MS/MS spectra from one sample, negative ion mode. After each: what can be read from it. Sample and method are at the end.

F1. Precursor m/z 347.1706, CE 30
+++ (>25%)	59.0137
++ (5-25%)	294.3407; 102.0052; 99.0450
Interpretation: Ion formula C16H27O8-; adduct and structure open. (p = 0.94). Retention 394 s.
Peaks:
- 59.0137 C2H3O2-
- 99.0450 C5H7O2-

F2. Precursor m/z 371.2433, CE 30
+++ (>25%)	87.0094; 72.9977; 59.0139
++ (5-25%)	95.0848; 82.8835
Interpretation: Ion formula C20H35O6-; adduct and structure open. (p = 0.98). Retention 401 s.
Peaks:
- 59.0139 C2H3O2-
- 87.0094 C3H3O3-

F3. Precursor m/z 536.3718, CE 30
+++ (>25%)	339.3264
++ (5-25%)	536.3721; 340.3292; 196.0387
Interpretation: Lipid: LPE 22:0 (C27H56NO7P, [M-H]-). Retention 389 s.
Peaks:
- 196.0387 C5H11NO5P-
- 339.3264 C22H43O2-
- 536.3721 C27H55NO7P- precursor

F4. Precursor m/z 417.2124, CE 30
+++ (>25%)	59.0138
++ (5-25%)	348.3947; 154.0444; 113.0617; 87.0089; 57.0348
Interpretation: Ion formula C20H33O9-; adduct and structure open. (p = 0.97). Retention 402 s.
Peaks:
- 57.0348 C3H5O-
- 59.0138 C2H3O2-
- 87.0089 C3H3O3-
- 113.0617 C6H9O2-

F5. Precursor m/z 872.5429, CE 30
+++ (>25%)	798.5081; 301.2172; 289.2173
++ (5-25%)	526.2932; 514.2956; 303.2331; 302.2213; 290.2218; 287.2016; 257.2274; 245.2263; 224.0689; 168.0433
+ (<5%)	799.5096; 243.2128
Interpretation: Lipid: PC 19:4_20:5 (C47H76NO8P, [M+CH3COO]-). Chain lengths come from the fragments; sn-positions and double-bond positions are open. Retention 416 s.
Peaks:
- 168.0433 C4H11NO4P-
- 224.0689 C7H15NO5P-
- 257.2274 C19H29-
- 287.2016 C19H27O2-
- 289.2173 C19H29O2-
- 301.2172 C20H29O2-
- 303.2331 C20H31O2-
- 526.2932 C27H45NO7P-
- 798.5081 C46H73NO8P-

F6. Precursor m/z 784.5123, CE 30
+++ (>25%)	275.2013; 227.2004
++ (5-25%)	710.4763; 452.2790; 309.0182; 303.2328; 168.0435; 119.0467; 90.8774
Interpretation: PC 14:0_18:4, C40H72NO8P, [M+CH3COO]-; phosphatidylcholine by its class-specific fragments. Retention 411 s.
Peaks:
- 168.0435 C4H11NO4P-
- 275.2013 C18H27O2-
- 303.2328 C20H31O2-
- 452.2790 C21H43NO7P-
- 710.4763 C39H69NO8P-

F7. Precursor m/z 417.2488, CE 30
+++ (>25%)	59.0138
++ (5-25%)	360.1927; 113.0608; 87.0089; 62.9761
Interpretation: Ion formula C21H37O8-; adduct and structure open. (p = 0.95). Retention 402 s.
Peaks:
- 59.0138 C2H3O2-
- 87.0089 C3H3O3-
- 113.0608 C6H9O2-

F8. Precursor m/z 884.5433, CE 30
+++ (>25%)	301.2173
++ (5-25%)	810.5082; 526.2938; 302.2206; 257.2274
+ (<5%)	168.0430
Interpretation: Level 3: PC 20:5_20:5 | C48H76NO8P | [M+CH3COO]-. Retention 396 s.
Peaks:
- 168.0430 C4H11NO4P-
- 257.2274 C19H29-
- 301.2173 C20H29O2-
- 526.2938 C27H45NO7P-
- 810.5082 C47H73NO8P-

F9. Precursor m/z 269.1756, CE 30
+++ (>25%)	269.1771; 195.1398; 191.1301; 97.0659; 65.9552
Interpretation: Ion formula C15H25O4-; adduct and structure open. (p = 0.98). Retention 392 s.
Peaks:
- 97.0659 C6H9O-
- 195.1398 C12H19O2-
- 269.1771 C15H25O4- precursor

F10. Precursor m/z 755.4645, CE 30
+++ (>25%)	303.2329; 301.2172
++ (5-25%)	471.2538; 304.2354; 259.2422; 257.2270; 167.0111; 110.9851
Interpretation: C44H68O8P-; most likely C44H69O8P as [M-H]-. No structure assigned. Likely class: Glycerophospholipids. (p = 1.00). Retention 413 s.
Peaks:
- 110.9851 CH4O4P-
- 167.0111 C4H8O5P-
- 257.2270 C19H29-
- 259.2422 C19H31-
- 301.2172 C20H29O2-
- 303.2329 C20H31O2-
Chance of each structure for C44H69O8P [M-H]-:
- CCC=CCC=CCC=CCC=CCC=CCCCC(=O)OC(COC(=O)CCCC=CCC=CCC=CCC=CCCCCC)COP(=O)(O)OC (in silico) (15%)
- none of these (85%)

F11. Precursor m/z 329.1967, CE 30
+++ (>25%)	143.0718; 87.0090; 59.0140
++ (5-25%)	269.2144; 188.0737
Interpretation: Ion formula C17H29O6-; adduct and structure open. (p = 0.91). Retention 394 s.
Peaks:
- 59.0140 C2H3O2-
- 87.0090 C3H3O3-
- 143.0718 C7H11O3-

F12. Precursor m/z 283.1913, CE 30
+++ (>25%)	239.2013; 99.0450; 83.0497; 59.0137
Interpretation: Ion formula C16H27O4-; adduct and structure open. (p = 0.98). Retention 409 s.
Peaks:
- 59.0137 C2H3O2-
- 83.0497 C5H7O-
- 99.0450 C5H7O2-
- 239.2013 C15H27O2-

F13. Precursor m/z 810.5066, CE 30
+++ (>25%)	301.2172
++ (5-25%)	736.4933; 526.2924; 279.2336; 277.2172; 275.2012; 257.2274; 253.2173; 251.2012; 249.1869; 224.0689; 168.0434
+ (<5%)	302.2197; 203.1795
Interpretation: C47H73NO8P-; most likely C47H74NO8P as [M-H]-. No structure assigned. Likely class: Glycerophospholipids. (p = 0.99). Retention 413 s.
Peaks:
- 168.0434 C4H11NO4P-
- 203.1795 C15H23-
- 224.0689 C7H15NO5P-
- 249.1869 C16H25O2-
- 251.2012 C16H27O2-
- 253.2173 C16H29O2-
- 257.2274 C19H29-
- 275.2012 C18H27O2-
- 277.2172 C18H29O2-
- 279.2336 C18H31O2-
- 301.2172 C20H29O2-
- 526.2924 C27H45NO7P-
Chance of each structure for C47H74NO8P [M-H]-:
- CCC=CCC=CCC=CCC=CCC=CCCCC(=O)OCC(COP(=O)(O)OCCN(C)C)OC(=O)CCCC=CCC=CCC=CCC=CCC=CCC (30%)
- none of these (70%)

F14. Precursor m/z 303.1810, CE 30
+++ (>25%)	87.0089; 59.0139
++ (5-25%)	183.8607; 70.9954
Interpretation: Ion formula C15H27O6-; adduct and structure open. (p = 0.95). Retention 386 s.
Peaks:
- 59.0139 C2H3O2-
- 87.0089 C3H3O3-

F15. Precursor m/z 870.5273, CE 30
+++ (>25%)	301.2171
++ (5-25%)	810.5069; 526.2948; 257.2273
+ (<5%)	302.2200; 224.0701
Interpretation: Level 3: PC 20:5_20:5 | C48H76NO8P | [M+HCOO]-. Retention 398 s.
Peaks:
- 224.0701 C7H15NO5P-
- 257.2273 C19H29-
- 301.2171 C20H29O2-
- 526.2948 C27H45NO7P-
- 810.5069 C47H73NO8P-

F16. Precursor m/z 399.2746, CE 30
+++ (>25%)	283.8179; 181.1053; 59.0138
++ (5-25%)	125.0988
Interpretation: Ion formula C22H39O6-; adduct and structure open. (p = 0.93). Retention 401 s.
Peaks:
- 59.0138 C2H3O2-

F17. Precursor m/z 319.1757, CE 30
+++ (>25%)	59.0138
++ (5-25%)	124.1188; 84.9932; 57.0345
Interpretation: Ion formula C15H27O7-; adduct and structure open. (p = 0.99). Retention 408 s.
Peaks:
- 57.0345 C3H5O-
- 59.0138 C2H3O2-
- 84.9932 C3HO3-

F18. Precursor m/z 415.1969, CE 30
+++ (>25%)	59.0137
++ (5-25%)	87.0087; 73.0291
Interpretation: Ion formula C20H31O9-; adduct and structure open. (p = 0.91). Retention 409 s.
Peaks:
- 59.0137 C2H3O2-
- 73.0291 C3H5O2-
- 87.0087 C3H3O3-

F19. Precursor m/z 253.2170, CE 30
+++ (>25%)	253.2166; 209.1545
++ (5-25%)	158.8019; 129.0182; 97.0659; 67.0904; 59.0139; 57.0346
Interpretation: Ion formula C16H29O2-; adduct and structure open. Possibly formed in the source. (p = 1.00). Retention 415 s.
Peaks:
- 57.0346 C3H5O-
- 59.0139 C2H3O2-
- 97.0659 C6H9O-
- 209.1545 C13H21O2-
- 253.2166 C16H29O2- precursor

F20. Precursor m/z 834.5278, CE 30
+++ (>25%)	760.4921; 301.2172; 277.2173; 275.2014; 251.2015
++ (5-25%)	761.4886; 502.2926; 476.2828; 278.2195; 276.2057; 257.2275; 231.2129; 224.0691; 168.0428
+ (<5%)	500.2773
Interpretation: PC 36:7, C44H74NO8P, [M+CH3COO]-; phosphatidylcholine by its class-specific fragments. Sum composition; the individual chains are not resolved. Retention 387 s.
Peaks:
- 168.0428 C4H11NO4P-
- 224.0691 C7H15NO5P-
- 251.2015 C16H27O2-
- 257.2275 C19H29-
- 275.2014 C18H27O2-
- 277.2173 C18H29O2-
- 301.2172 C20H29O2-
- 500.2773 C25H43NO7P-
- 502.2926 C25H45NO7P-
- 760.4921 C43H71NO8P-

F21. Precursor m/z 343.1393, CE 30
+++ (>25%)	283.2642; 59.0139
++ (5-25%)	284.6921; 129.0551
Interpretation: Ion formula C16H23O8-; adduct and structure open. (p = 0.91). Retention 387 s.
Peaks:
- 59.0139 C2H3O2-
- 129.0551 C6H9O3-

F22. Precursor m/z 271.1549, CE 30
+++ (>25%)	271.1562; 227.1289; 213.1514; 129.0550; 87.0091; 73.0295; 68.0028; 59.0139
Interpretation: Ion formula C14H23O5-; adduct and structure open. (p = 0.99). Retention 391 s.
Peaks:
- 59.0139 C2H3O2-
- 73.0295 C3H5O2-
- 87.0091 C3H3O3-
- 129.0550 C6H9O3-
- 227.1289 C12H19O4-
- 271.1562 C14H23O5- precursor

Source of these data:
Organism or sample type: Caenorhabditis elegans
Mass spectrometer: Thermo Orbitrap ID-X Tribrid
This injection: medium: NGM plates with OP50, 51 mM NaCl; method: negative mode lipidomics, C18; time: day 1 adult; material: whole worms (day 1 adults); genotype: wild type; sample source: C.Elegans tissue
Data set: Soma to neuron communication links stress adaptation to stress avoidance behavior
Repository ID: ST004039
